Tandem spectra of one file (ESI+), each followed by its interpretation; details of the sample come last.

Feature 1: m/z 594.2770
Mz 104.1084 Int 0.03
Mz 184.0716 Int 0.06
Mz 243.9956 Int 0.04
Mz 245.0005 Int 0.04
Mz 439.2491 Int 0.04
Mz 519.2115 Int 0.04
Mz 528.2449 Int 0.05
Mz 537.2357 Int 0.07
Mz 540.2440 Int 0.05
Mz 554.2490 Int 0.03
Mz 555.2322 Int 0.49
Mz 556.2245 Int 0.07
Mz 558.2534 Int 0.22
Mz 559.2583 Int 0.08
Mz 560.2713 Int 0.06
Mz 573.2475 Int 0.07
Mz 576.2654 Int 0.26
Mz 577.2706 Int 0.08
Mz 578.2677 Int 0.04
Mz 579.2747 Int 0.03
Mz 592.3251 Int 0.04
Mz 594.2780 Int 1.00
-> Formula only (level 4): C31H37ClFN7O2, [M+H]+. RT 6.0 min.
Peak formulas, by exact mass: m/z 594.2780 precursor; m/z 576.2654 C31H36ClFN7O+ (H2O lost); m/z 558.2534 C31H35ClN6O2+•; m/z 554.2490 C28H34ClFN7O2+ (C3H4 lost); m/z 537.2357 C29H33ClFN5O2+•; m/z 519.2115 C28H29ClFN6O+ (C3H9NO lost); m/z 245.0005 C6H3ClFN6O2+; m/z 104.1084 C5H14NO+

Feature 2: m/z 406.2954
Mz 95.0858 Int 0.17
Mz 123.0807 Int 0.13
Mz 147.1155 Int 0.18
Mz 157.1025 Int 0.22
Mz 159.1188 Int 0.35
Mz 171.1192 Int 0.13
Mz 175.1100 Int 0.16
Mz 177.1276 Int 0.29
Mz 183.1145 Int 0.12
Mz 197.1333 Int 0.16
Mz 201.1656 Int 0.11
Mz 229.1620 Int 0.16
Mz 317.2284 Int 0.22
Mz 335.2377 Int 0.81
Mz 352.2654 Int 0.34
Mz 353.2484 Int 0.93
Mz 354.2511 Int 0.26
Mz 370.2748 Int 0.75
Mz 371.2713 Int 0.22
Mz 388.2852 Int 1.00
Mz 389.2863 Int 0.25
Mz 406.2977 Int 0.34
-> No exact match. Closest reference: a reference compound, CC(CCC(=O)O)C1CCC2C3C(=O)C(O)C4CC(O)CCC4(C)C3CCC12C ([M+H]+ 407.2792), shifted by -0.9840 (+HN -O). That gives C24H39NO4 ([M+H]+). The link is tentative. RT 6.0 min.
Peak formulas, by exact mass: m/z 406.2977 precursor; m/z 388.2852 C24H38NO3+ (H2O lost); m/z 370.2748 C24H36NO2+ (2 H2O lost); m/z 353.2484 C24H33O2+ (2 H2O + NH3 lost); m/z 352.2654 C24H34NO+ (3 H2O lost); m/z 335.2377 C24H31O+ (H9NO3 lost); m/z 317.2284 C24H29+ (H11NO4 lost); m/z 197.1333 C15H17+; m/z 177.1276 C12H17O+; m/z 157.1025 C12H13+; m/z 123.0807 C8H11O+; m/z 95.0858 C7H11+

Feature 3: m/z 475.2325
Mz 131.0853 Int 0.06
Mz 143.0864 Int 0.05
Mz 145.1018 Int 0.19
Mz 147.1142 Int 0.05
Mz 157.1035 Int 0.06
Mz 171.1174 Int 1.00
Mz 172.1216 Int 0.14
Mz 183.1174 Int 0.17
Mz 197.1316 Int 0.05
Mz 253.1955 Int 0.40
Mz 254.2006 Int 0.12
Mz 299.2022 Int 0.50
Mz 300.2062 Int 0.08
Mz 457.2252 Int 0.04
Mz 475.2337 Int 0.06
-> C26H35O8+; most likely C26H34O8 as [M+H]+. No structure assigned. Estimated probability 0.91. RT 6.0 min.
Peak formulas, by exact mass: m/z 475.2337 precursor; m/z 457.2252 C26H33O7+ (H2O lost); m/z 299.2022 C20H27O2+; m/z 253.1955 C19H25+; m/z 183.1174 C14H15+; m/z 171.1174 C13H15+; m/z 145.1018 C11H13+; m/z 143.0864 C11H11+; m/z 131.0853 C10H11+

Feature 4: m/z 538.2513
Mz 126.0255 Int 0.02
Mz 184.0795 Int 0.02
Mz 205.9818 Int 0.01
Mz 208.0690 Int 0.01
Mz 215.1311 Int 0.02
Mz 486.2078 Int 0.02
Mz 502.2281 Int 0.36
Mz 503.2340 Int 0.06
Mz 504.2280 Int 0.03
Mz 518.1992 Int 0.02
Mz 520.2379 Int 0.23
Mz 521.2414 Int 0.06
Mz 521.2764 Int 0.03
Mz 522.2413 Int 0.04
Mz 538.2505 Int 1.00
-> Not annotated. RT 6.1 min.

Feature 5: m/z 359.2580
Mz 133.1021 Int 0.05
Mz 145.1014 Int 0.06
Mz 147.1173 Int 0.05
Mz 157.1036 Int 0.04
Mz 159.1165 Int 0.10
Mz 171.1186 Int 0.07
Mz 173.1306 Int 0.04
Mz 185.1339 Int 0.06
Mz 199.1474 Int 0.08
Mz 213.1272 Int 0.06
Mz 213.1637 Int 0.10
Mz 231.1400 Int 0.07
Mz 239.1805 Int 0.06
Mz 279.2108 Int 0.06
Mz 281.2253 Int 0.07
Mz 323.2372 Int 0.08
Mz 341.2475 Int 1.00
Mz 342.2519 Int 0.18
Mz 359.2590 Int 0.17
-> Ion formula C23H35O3+; adduct and structure open. Likely class: Steroids and steroid derivatives. Estimated probability 1.00. RT 6.2 min.
Peak formulas, by exact mass: m/z 359.2590 precursor; m/z 341.2475 C23H33O2+ (H2O lost); m/z 323.2372 C23H31O+ (2 H2O lost); m/z 279.2108 C21H27+ (C2H8O3 lost); m/z 239.1805 C18H23+; m/z 231.1400 C15H19O2+; m/z 213.1637 C16H21+; m/z 185.1339 C14H17+; m/z 171.1186 C13H15+; m/z 147.1173 C11H15+; m/z 145.1014 C11H13+; m/z 133.1021 C10H13+

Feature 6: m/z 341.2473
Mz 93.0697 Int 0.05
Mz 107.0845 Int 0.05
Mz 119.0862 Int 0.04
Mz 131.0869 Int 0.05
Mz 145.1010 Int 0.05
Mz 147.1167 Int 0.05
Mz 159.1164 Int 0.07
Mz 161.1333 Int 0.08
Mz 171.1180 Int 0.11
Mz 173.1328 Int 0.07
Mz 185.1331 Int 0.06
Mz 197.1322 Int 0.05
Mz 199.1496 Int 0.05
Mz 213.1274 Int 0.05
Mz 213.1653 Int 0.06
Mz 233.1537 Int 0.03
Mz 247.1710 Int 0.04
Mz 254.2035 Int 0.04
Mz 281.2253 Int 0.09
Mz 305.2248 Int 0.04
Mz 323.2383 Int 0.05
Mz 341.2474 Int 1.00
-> Ion formula C23H33O2+; adduct and structure open. Estimated probability 0.98. Possibly an in-source product of scan 5. RT 6.2 min.
Peak formulas, by exact mass: m/z 341.2474 precursor; m/z 323.2383 C23H31O+ (H2O lost); m/z 254.2035 C19H26+•; m/z 247.1710 C16H23O2+ (C7H10 lost); m/z 233.1537 C15H21O2+; m/z 213.1653 C16H21+; m/z 213.1274 C15H17O+; m/z 199.1496 C15H19+; m/z 185.1331 C14H17+; m/z 173.1328 C13H17+; m/z 171.1180 C13H15+; m/z 161.1333 C12H17+; m/z 147.1167 C11H15+; m/z 145.1010 C11H13+; m/z 131.0869 C10H11+; m/z 119.0862 C9H11+; m/z 93.0697 C7H9+

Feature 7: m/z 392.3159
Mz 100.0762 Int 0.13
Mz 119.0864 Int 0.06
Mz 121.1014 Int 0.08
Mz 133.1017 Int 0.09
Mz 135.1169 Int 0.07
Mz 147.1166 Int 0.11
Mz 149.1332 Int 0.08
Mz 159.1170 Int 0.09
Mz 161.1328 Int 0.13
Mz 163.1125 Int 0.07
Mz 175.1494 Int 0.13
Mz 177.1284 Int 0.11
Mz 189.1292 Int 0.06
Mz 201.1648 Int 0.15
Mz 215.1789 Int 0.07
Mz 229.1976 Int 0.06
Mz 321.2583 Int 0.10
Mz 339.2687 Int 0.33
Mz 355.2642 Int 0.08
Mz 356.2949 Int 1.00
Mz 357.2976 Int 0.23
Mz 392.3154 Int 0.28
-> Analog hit: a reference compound | CC(CCC(=O)O)C1CCC2C3CCC4C(O)C(O)CCC4(C)C3CCC12C | [M+H]+ | delta -0.9840 | +HN -O. Ion C24H42NO3+, neutral C24H41NO3. Probably O replaced by NH (such as acid to amide); the site is not known. The scaffold is a hypothesis. RT 6.2 min.
Peak formulas, by exact mass: m/z 392.3154 precursor; m/z 356.2949 C24H38NO+ (2 H2O lost); m/z 339.2687 C24H35O+ (2 H2O + NH3 lost); m/z 321.2583 C24H33+ (H9NO3 lost); m/z 201.1648 C15H21+; m/z 177.1284 C12H17O+; m/z 175.1494 C13H19+; m/z 161.1328 C12H17+; m/z 159.1170 C12H15+; m/z 149.1332 C11H17+; m/z 135.1169 C10H15+; m/z 133.1017 C10H13+; m/z 121.1014 C9H13+

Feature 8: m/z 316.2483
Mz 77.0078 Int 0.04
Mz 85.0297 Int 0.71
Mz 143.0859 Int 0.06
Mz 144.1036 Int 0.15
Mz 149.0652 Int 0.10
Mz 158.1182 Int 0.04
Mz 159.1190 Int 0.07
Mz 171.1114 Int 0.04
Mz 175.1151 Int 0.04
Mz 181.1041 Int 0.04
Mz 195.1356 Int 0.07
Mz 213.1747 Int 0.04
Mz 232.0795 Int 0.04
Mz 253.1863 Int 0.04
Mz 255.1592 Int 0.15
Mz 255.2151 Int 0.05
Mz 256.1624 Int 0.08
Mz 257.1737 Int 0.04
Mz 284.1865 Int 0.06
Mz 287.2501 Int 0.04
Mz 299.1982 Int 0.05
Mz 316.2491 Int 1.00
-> Ion formula C17H34NO4+; adduct and structure open. Likely class: Fatty Acyls. Estimated probability 0.99. RT 6.4 min.
Peak formulas, by exact mass: m/z 316.2491 precursor; m/z 158.1182 C8H16NO2+; m/z 144.1036 C7H14NO2+; m/z 143.0859 C11H11+; m/z 85.0297 C4H5O2+

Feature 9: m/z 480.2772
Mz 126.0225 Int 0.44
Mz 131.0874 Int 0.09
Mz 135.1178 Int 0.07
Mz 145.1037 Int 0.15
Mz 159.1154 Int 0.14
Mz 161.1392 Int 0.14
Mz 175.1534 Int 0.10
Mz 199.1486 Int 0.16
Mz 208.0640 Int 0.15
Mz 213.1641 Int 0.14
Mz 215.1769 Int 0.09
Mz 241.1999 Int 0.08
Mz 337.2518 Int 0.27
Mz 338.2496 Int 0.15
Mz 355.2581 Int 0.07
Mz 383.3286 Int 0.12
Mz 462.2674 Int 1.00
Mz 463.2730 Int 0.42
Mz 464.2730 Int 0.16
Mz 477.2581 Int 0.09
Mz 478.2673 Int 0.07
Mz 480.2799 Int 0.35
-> Ion formula C26H42NO5S+; adduct and structure open. Likely class: Steroids and steroid derivatives. Estimated probability 0.99. RT 6.5 min.
Peak formulas, by exact mass: m/z 480.2799 precursor; m/z 462.2674 C26H40NO4S+ (H2O lost); m/z 338.2496 C23H32NO+; m/z 241.1999 C15H29S+; m/z 213.1641 C16H21+; m/z 208.0640 C7H14NO4S+; m/z 199.1486 C15H19+; m/z 175.1534 C10H23S+; m/z 135.1178 C10H15+; m/z 126.0225 C2H8NO3S+

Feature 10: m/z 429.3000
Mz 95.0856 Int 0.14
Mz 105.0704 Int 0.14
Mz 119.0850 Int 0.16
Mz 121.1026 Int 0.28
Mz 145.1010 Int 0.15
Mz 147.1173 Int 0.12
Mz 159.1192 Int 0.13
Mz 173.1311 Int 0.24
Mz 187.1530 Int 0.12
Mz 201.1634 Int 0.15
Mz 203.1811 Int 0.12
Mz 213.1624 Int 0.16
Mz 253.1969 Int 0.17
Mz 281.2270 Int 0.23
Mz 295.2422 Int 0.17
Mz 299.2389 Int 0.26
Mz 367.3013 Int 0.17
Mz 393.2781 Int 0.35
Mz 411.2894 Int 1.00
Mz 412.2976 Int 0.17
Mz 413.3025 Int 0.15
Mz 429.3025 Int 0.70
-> Ion formula C27H41O4+; adduct and structure open. Estimated probability 0.97. RT 6.6 min.
Peak formulas, by exact mass: m/z 429.3025 precursor; m/z 412.2976 C27H40O3+•; m/z 411.2894 C27H39O3+ (H2O lost); m/z 367.3013 C26H39O+ (CH2O3 lost); m/z 299.2389 C21H31O+; m/z 295.2422 C22H31+; m/z 281.2270 C21H29+; m/z 253.1969 C19H25+; m/z 203.1811 C15H23+; m/z 147.1173 C11H15+; m/z 145.1010 C11H13+; m/z 121.1026 C9H13+; m/z 105.0704 C8H9+; m/z 95.0856 C7H11+

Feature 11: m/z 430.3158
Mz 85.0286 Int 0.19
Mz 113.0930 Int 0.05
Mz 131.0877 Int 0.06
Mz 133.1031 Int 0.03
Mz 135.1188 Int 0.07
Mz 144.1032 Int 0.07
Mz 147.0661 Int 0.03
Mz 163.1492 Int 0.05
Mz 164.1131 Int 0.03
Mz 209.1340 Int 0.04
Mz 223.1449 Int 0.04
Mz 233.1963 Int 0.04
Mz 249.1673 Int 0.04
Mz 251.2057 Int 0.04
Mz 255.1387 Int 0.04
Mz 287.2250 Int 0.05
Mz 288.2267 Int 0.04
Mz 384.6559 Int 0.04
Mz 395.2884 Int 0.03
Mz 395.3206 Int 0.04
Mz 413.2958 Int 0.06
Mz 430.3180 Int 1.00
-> [M+H]+ of CAR 16:1;O2, C23H43NO6 (rule-based lipid annotation). RT 6.7 min.
Peak formulas, by exact mass: m/z 430.3180 precursor; m/z 209.1340 C16H17+; m/z 163.1492 C12H19+; m/z 147.0661 C6H11O4+; m/z 144.1032 C7H14NO2+; m/z 85.0286 C4H5O2+

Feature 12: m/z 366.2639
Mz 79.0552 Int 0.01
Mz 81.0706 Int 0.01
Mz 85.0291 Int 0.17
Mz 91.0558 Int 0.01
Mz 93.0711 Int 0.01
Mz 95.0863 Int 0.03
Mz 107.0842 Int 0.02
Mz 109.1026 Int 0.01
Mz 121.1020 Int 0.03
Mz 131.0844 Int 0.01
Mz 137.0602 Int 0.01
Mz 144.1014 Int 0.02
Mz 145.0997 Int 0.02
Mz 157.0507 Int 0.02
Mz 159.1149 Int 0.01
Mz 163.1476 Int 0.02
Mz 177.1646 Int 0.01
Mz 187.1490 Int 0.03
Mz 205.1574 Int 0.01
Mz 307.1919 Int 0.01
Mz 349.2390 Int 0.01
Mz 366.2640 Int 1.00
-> Level 3: CAR 14:3 | C21H35NO4 | [M+H]+. The chain is known only by its carbons and double bonds. RT 6.8 min.
Peak formulas, by exact mass: m/z 366.2640 precursor; m/z 349.2390 C21H33O4+ (NH3 lost); m/z 307.1919 C18H27O4+ (C3H9N lost); m/z 187.1490 C14H19+; m/z 177.1646 C13H21+; m/z 157.0507 C7H9O4+; m/z 137.0602 C8H9O2+; m/z 121.1020 C9H13+; m/z 109.1026 C8H13+; m/z 95.0863 C7H11+; m/z 93.0711 C7H9+; m/z 85.0291 C4H5O2+; m/z 81.0706 C6H9+; m/z 79.0552 C6H7+

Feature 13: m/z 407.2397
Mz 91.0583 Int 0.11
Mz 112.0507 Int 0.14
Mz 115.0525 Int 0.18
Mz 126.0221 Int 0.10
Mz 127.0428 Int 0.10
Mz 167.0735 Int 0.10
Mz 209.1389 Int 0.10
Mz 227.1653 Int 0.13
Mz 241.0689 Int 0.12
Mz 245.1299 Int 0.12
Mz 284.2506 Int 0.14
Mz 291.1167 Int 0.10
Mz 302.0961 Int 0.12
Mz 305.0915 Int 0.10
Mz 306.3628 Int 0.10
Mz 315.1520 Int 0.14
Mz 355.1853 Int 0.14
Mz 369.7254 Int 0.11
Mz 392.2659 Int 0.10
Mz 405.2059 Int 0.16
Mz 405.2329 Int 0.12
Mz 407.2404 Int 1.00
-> No annotation. RT 6.9 min.

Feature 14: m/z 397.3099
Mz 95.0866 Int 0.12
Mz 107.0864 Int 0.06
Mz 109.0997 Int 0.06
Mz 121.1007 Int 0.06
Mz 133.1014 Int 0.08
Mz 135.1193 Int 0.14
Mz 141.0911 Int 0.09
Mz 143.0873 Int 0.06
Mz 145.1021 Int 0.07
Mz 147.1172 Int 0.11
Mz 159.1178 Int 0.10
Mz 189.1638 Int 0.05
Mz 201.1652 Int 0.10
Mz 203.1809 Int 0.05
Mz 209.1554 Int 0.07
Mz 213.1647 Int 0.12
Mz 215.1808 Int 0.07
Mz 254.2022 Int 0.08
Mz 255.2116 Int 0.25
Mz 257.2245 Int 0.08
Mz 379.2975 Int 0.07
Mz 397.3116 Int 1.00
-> Ion formula C27H41O2+; adduct and structure open. Estimated probability 0.98. RT 6.9 min.
Peak formulas, by exact mass: m/z 397.3116 precursor; m/z 255.2116 C19H27+; m/z 215.1808 C16H23+; m/z 213.1647 C16H21+; m/z 209.1554 C13H21O2+; m/z 203.1809 C15H23+; m/z 201.1652 C15H21+; m/z 189.1638 C14H21+; m/z 159.1178 C12H15+; m/z 147.1172 C11H15+; m/z 145.1021 C11H13+; m/z 141.0911 C8H13O2+; m/z 133.1014 C10H13+; m/z 107.0864 C8H11+; m/z 95.0866 C7H11+

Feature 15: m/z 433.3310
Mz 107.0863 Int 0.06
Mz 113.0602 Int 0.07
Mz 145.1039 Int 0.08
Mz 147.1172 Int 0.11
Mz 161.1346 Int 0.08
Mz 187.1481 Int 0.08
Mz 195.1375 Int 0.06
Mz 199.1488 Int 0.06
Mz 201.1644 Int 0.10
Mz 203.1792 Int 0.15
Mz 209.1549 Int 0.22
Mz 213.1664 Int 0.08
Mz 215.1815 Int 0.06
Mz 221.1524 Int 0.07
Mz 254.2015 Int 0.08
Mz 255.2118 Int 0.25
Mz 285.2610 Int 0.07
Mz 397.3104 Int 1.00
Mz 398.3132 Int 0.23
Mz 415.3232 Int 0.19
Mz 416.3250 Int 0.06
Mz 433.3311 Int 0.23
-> Ion formula C27H45O4+; adduct and structure open. Likely class: Steroids and steroid derivatives. Estimated probability 1.00. RT 6.9 min.
Peak formulas, by exact mass: m/z 433.3311 precursor; m/z 415.3232 C27H43O3+ (H2O lost); m/z 397.3104 C27H41O2+ (2 H2O lost); m/z 255.2118 C19H27+; m/z 215.1815 C16H23+; m/z 209.1549 C13H21O2+; m/z 201.1644 C15H21+; m/z 199.1488 C15H19+; m/z 187.1481 C14H19+; m/z 147.1172 C11H15+; m/z 113.0602 C6H9O2+; m/z 107.0863 C8H11+

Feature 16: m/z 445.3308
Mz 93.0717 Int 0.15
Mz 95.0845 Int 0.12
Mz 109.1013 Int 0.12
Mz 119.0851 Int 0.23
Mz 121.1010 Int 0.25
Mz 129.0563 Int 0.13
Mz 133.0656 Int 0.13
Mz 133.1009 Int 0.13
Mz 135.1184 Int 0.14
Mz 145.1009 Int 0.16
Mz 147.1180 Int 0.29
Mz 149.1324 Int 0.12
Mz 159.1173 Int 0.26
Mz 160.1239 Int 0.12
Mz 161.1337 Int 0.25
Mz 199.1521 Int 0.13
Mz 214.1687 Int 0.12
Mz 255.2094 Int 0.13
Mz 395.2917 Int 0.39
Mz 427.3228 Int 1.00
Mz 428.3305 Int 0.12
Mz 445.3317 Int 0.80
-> Ion formula C28H45O4+; adduct and structure open. Likely class: Steroids and steroid derivatives. Estimated probability 1.00. RT 7.0 min.
Peak formulas, by exact mass: m/z 445.3317 precursor; m/z 428.3305 C28H44O3+•; m/z 427.3228 C28H43O3+ (H2O lost); m/z 161.1337 C12H17+; m/z 159.1173 C12H15+; m/z 149.1324 C11H17+; m/z 147.1180 C11H15+; m/z 135.1184 C10H15+; m/z 133.1009 C10H13+; m/z 133.0656 C9H9O+; m/z 121.1010 C9H13+; m/z 109.1013 C8H13+

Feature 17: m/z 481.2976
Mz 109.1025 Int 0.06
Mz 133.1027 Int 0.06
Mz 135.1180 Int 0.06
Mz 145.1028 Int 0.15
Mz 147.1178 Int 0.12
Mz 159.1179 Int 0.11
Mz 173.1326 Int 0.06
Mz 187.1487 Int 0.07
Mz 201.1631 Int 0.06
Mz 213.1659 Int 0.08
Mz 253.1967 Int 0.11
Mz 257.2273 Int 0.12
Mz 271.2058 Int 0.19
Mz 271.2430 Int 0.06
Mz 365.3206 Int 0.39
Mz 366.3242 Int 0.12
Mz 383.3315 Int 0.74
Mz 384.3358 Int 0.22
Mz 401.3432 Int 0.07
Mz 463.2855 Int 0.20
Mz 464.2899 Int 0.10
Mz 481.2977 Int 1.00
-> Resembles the [M+H-2H2O]+ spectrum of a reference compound (CC(CCC(CCO)OS(=O)(=O)O)C1CCC2C3C(O)CC4CC(O)CCC4(C)C3CC(O)C12C, m/z 483.2775); the precursor differs by +CH2 -O. Ion formula C27H45O5S+. The formula is firmer than the structure. RT 7.0 min.
Peak formulas, by exact mass: m/z 481.2977 precursor; m/z 401.3432 C27H45O2+ (SO3 lost); m/z 383.3315 C27H43O+ (H2O4S lost); m/z 271.2430 C20H31+; m/z 271.2058 C19H27O+; m/z 257.2273 C19H29+; m/z 253.1967 C19H25+; m/z 213.1659 C16H21+; m/z 187.1487 C14H19+; m/z 173.1326 C13H17+; m/z 159.1179 C12H15+; m/z 147.1178 C11H15+; m/z 145.1028 C11H13+; m/z 135.1180 C10H15+; m/z 133.1027 C10H13+

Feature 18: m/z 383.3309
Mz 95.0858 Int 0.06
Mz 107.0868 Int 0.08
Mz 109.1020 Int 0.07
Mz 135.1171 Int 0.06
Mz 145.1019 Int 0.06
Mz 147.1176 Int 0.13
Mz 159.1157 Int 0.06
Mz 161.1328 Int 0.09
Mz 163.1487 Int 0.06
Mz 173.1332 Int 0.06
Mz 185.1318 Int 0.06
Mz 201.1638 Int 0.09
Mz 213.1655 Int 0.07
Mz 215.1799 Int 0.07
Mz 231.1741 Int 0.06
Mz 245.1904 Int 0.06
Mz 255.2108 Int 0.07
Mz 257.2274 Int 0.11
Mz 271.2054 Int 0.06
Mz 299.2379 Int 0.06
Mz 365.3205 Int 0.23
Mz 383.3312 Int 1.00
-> Ion formula C27H43O+; adduct and structure open. Likely class: Steroids and steroid derivatives. May be an in-source fragment. Estimated probability 0.99. Possibly an in-source product of scan 17. RT 7.0 min.
Peak formulas, by exact mass: m/z 383.3312 precursor; m/z 365.3205 C27H41+ (H2O lost); m/z 299.2379 C21H31O+ (C6H12 lost); m/z 257.2274 C19H29+; m/z 255.2108 C19H27+; m/z 245.1904 C17H25O+; m/z 215.1799 C16H23+; m/z 213.1655 C16H21+; m/z 201.1638 C15H21+; m/z 173.1332 C13H17+; m/z 163.1487 C12H19+; m/z 161.1328 C12H17+; m/z 147.1176 C11H15+; m/z 145.1019 C11H13+; m/z 135.1171 C10H15+; m/z 109.1020 C8H13+; m/z 107.0868 C8H11+; m/z 95.0858 C7H11+

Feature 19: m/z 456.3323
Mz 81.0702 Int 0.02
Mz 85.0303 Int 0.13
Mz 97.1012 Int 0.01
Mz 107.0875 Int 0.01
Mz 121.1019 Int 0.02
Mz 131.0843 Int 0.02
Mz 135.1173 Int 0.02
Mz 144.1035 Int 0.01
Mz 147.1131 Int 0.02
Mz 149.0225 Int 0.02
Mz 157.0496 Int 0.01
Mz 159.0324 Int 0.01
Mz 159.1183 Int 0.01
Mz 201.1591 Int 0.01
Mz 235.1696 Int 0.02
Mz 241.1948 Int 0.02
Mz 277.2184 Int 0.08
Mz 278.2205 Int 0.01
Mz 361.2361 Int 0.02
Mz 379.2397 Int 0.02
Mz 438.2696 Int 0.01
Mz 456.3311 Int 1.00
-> Lipid: CAR 18:2;O2 (C25H45NO6, [M+H]+). RT 7.1 min.
Peak formulas, by exact mass: m/z 456.3311 precursor; m/z 277.2184 C18H29O2+; m/z 235.1696 C15H23O2+; m/z 159.1183 C12H15+; m/z 157.0496 C7H9O4+; m/z 144.1035 C7H14NO2+; m/z 135.1173 C10H15+; m/z 121.1019 C9H13+; m/z 97.1012 C7H13+; m/z 81.0702 C6H9+

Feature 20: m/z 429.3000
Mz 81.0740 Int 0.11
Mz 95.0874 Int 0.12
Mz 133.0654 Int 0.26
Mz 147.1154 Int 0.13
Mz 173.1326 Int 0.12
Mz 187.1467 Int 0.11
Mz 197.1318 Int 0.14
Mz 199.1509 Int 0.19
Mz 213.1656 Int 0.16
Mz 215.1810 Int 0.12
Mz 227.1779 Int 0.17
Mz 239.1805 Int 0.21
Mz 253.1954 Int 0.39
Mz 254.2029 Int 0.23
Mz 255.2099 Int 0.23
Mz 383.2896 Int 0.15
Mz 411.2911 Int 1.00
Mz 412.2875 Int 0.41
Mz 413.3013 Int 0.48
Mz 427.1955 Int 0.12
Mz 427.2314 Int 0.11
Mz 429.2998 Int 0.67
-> Ion formula C27H41O4+; adduct and structure open. Estimated probability 0.97. RT 7.1 min.
Peak formulas, by exact mass: m/z 429.2998 precursor; m/z 411.2911 C27H39O3+ (H2O lost); m/z 254.2029 C19H26+•; m/z 253.1954 C19H25+; m/z 239.1805 C18H23+; m/z 215.1810 C16H23+; m/z 213.1656 C16H21+; m/z 173.1326 C13H17+; m/z 133.0654 C9H9O+

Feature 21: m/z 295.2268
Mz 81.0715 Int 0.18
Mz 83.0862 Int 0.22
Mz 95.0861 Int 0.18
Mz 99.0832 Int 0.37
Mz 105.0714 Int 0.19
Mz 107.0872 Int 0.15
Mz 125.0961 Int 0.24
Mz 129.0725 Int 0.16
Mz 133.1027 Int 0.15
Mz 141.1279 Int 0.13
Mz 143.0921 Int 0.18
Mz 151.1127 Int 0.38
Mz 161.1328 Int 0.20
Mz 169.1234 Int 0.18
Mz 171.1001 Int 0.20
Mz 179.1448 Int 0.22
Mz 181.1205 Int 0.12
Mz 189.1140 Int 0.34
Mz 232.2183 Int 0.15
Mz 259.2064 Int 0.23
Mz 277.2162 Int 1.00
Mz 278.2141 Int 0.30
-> Ion formula C18H31O3+; adduct and structure open. Estimated probability 1.00. RT 7.2 min.
Peak formulas, by exact mass: m/z 277.2162 C18H29O2+ (H2O lost); m/z 259.2064 C18H27O+ (2 H2O lost); m/z 179.1448 C12H19O+; m/z 169.1234 C10H17O2+; m/z 161.1328 C12H17+; m/z 151.1127 C10H15O+; m/z 141.1279 C9H17O+; m/z 133.1027 C10H13+; m/z 125.0961 C8H13O+; m/z 105.0714 C8H9+; m/z 95.0861 C7H11+; m/z 83.0862 C6H11+

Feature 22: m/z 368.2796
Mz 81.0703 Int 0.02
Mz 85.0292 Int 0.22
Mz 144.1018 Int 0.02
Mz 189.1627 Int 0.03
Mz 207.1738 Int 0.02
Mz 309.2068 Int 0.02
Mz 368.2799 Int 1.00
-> [M+H]+ of CAR 14:2, C21H37NO4 (rule-based lipid annotation). RT 7.2 min.
Peak formulas, by exact mass: m/z 368.2799 precursor; m/z 309.2068 C18H29O4+ (C3H9N lost); m/z 144.1018 C7H14NO2+; m/z 85.0292 C4H5O2+; m/z 81.0703 C6H9+

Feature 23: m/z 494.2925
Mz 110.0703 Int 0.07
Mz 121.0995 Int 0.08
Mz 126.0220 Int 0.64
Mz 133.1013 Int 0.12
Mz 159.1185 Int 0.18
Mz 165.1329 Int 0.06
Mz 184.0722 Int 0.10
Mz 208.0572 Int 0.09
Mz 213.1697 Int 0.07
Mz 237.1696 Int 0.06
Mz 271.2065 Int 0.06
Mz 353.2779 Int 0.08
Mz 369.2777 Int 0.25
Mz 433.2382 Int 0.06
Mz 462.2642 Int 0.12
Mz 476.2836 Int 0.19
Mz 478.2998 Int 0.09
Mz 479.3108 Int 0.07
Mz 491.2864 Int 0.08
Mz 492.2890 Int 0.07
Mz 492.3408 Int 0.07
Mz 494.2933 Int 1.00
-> Ion formula C27H44NO5S+; adduct and structure open. Estimated probability 0.93. RT 7.2 min.
Peak formulas, by exact mass: m/z 494.2933 precursor; m/z 476.2836 C27H42NO4S+ (H2O lost); m/z 271.2065 C19H27O+; m/z 208.0572 C11H12O2S+•; m/z 159.1185 C12H15+; m/z 133.1013 C10H13+; m/z 126.0220 C2H8NO3S+

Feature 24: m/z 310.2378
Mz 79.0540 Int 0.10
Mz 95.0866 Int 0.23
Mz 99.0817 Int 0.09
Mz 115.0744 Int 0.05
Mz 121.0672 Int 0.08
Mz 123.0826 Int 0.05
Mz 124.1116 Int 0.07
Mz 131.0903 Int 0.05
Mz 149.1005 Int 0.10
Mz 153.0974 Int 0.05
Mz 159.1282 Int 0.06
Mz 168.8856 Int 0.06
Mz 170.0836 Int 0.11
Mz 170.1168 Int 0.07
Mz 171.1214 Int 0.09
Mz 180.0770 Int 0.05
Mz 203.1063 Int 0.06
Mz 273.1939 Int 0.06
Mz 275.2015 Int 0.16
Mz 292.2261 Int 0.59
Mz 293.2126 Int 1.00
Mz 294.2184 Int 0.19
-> Ion formula C18H32NO3+; adduct and structure open. Estimated probability 0.98. RT 7.3 min.
Peak formulas, by exact mass: m/z 293.2126 C18H29O3+ (NH3 lost); m/z 275.2015 C18H27O2+ (H2O + NH3 lost); m/z 99.0817 C6H11O+; m/z 95.0866 C7H11+; m/z 79.0540 C6H7+

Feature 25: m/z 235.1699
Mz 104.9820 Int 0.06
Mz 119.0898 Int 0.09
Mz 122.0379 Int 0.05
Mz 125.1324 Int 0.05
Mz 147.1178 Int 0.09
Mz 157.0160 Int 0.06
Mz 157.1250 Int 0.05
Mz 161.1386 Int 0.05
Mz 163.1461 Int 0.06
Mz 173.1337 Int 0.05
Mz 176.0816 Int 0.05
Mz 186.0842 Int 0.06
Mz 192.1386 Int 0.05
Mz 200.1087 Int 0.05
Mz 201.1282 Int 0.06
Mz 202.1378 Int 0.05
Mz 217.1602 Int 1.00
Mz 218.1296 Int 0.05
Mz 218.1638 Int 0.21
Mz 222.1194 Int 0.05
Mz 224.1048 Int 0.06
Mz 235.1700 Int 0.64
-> Ion formula C15H23O2+; adduct and structure open. Estimated probability 0.98. RT 7.3 min.
Peak formulas, by exact mass: m/z 235.1700 precursor; m/z 217.1602 C15H21O+ (H2O lost); m/z 201.1282 C14H17O+ (CH6O lost); m/z 173.1337 C13H17+ (C2H6O2 lost); m/z 147.1178 C11H15+ (C4H8O2 lost); m/z 125.1324 C9H17+

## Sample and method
Organism: Mus musculus
Acquired on: maXis 4G
Preparation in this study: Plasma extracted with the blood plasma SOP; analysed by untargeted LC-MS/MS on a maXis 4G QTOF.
Group: germ-free mouse
Dataset: Nobel twin study blood plasma
Keywords: blood, serum, twins, NAFLD, Cirrhosis
